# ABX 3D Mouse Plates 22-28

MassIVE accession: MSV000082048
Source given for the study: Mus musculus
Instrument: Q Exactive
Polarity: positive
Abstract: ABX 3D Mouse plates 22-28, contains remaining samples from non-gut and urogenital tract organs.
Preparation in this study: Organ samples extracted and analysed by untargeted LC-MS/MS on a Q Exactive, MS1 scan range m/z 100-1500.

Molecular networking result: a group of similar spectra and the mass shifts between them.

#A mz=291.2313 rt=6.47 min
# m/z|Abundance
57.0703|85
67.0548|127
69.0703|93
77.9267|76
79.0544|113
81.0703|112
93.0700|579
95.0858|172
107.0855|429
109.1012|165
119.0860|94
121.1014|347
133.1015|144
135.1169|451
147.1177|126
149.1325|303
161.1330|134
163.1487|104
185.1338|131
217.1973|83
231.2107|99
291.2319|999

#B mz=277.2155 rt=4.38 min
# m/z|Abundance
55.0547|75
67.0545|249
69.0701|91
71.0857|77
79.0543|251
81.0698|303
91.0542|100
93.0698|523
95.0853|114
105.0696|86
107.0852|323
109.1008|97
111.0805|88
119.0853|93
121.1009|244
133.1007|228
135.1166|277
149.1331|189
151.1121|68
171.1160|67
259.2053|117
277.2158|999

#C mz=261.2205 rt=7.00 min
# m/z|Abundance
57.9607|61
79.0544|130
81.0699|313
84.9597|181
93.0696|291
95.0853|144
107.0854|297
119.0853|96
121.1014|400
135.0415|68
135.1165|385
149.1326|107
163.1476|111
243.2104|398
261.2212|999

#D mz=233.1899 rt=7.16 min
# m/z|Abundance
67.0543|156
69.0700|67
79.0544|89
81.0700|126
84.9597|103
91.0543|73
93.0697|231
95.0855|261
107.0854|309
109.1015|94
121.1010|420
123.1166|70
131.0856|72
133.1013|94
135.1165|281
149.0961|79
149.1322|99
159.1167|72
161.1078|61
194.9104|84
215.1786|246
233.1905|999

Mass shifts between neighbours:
A vs B: delta m/z 14.0158, +CH2
B vs D: delta m/z 44.0256, +C2H4O
C vs D: delta m/z 28.0307, +C2H4

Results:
B: C18H30O3, seen as [M+H-H2O]+: FA 18:3;O. Class: fatty acid.
A: The ion is C19H31O2+. Class: Fatty Acyls.
D: Assigned ions: 135.1165 C10H15+, 121.1010 C9H13+, 107.0854 C8H11+. The ion is C16H25O+.
C: Peaks explained: 243.2104 C18H27+, 135.1165 C10H15+, 121.1014 C9H13+. The ion is C18H29O+.
